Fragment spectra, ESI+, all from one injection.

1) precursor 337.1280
Large, >15%: m/z 145.1011, 150.0774, 157.1014, 159.0806 [C11H11O+], 159.1169, 161.0960, 171.1169 [C13H15+], 173.0962, 185.0961 [C13H13O+], 187.1115 [C13H15O+], 189.0908 [C12H13O2+], 199.1117 [C14H15O+], 201.1273 [C14H17O+], 203.1066 [C13H15O2+], 213.0910 [C14H13O2+], 213.1273 [C15H17O+], 217.0846, 217.1220 [C14H17O2+], 227.1066 [C15H15O2+], 229.1221 [C15H17O2+], 231.1002, 231.1358, 245.1160, 255.1007, 255.1373, 259.0939, 273.1124 [C16H17O4+], 273.1483, 291.1236 [C16H19O5+], 301.1075 [C17H17O5+], 301.1439, 319.1204, 319.1576, 319.2085, 320.1502, 337.1329 [precursor]
Annotation: Ion formula C17H21O7+; adduct and structure open. RT 4.4 min.

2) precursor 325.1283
Large, >15%: m/z 119.0857 [C9H11+], 133.1012, 145.1012, 147.0802 [C10H11O+], 157.1013, 159.0804 [C11H11O+], 159.1169, 161.0961, 163.0752 [C10H11O2+], 173.0960, 173.1325 [C13H17+], 175.1117 [C12H15O+], 177.0910 [C11H13O2+], 187.1121 [C13H15O+], 191.1066 [C12H15O2+], 201.0909 [C13H13O2+], 203.1063 [C13H15O2+], 205.0861 [C12H13O3+], 205.1223 [C13H17O2+], 215.1065 [C14H15O2+], 217.1225 [C14H17O2+], 219.1010, 233.1167, 243.1015 [C15H15O3+], 243.1378, 247.0956, 261.1125 [C15H17O4+], 261.1487, 265.1089, 279.1216, 289.1076 [C16H17O5+], 289.1436, 307.1186 [C16H19O6+], 307.1565, 308.1510, 325.1295 [precursor]
Annotation: Ion formula C16H21O7+; adduct and structure open. RT 4.6 min.

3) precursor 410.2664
Small, <15%: m/z 81.0705 [C6H9+], 95.0860 [C7H11+], 107.0859, 109.0054 [C2H6O3P+], 109.0651, 109.1016 [C8H13+], 119.0859 [C9H11+], 121.1014, 123.0808 [C8H11O+], 126.0317 [C2H9NO3P+], 133.1013, 136.9997 [C3H6O4P+], 145.1014, 147.0807, 157.1014, 159.1171, 164.0471 [C5H11NO3P+], 165.0309 [C5H10O4P+], 171.1166 [C13H15+], 213.1281, 215.1436, 297.1857, 301.1431, 301.1796, 315.1584, 315.1960, 333.1700, 343.1534, 343.1915, 361.1635, 361.2016, 375.1798, 375.2182
Large, >15%: m/z 182.0578 [C5H13NO4P+], 285.2426 [C17H33O3+], 392.2564 [C19H39NO5P+]
Annotation: Likely formula C19H40NO6P ([M+H]+, ion C19H41NO6P+). RT 9.6 min.

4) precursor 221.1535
Small, <15%: m/z 81.0706 [C6H9+], 85.0289, 91.0548 [C7H7+], 93.0703 [C7H9+], 95.0862 [C7H11+], 105.0703 [C8H9+], 107.0861 [C8H11+], 109.0650 [C7H9O+], 109.1014 [C8H13+], 121.1014 [C9H13+], 123.0805 [C8H11O+], 131.0854 [C10H11+], 135.1169 [C10H15+], 137.0959, 143.0854 [C11H11+], 145.1014, 147.0806 [C10H11O+], 147.1171 [C11H15+], 151.0753 [C9H11O2+], 157.1013, 159.1169, 161.0961, 163.1120 [C11H15O+], 165.0910 [C10H13O2+], 175.1120 [C12H15O+], 175.1481 [C13H19+], 179.1067 [C11H15O2+], 179.1429, 185.1333 [C14H17+], 189.0910, 203.1069, 203.1430 [C14H19O+]
Large, >15%: m/z 119.0857 [C9H11+], 133.1013, 161.1325 [C12H17+], 221.1536 [precursor]
Annotation: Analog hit: Walleminone | C=C1CC(O)C(O)C(C)C(=O)CC2C1CC2(C)C | [M+H-H2O]+ | delta -14.0157 | -CH2. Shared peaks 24, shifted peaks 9. Ion formula C14H21O2+. The formula is firmer than the structure. RT 9.6 min.

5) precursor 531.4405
Small, <15%: m/z 90.9770, 91.0603, 94.9638, 95.0139, 99.1172, 106.9549, 109.0108, 113.1323, 167.0340 [C8H7O4+], 226.9535, 427.1422, 466.8477
Large, >15%: m/z 85.1017 [C6H13+], 149.0233 [C8H5O3+]
Annotation: Ion formula C34H59O4+; adduct and structure open. Likely class: Benzene and substituted derivatives. RT 12.0 min.

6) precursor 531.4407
Small, <15%: m/z 90.9773, 99.1179 [C7H15+], 112.9822, 158.9643, 261.0454, 345.8111
Large, >15%: m/z 85.1017 [C6H13+], 149.0235 [C8H5O3+]
Annotation: Ion formula C34H59O4+; adduct and structure open. Likely class: Benzene and substituted derivatives. RT 12.7 min.

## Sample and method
Source given for the study: environmental samples
MS platform: Q Exactive
Preparation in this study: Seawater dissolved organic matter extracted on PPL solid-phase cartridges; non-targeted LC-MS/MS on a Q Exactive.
Extract: PPL solid-phase extraction
Setting: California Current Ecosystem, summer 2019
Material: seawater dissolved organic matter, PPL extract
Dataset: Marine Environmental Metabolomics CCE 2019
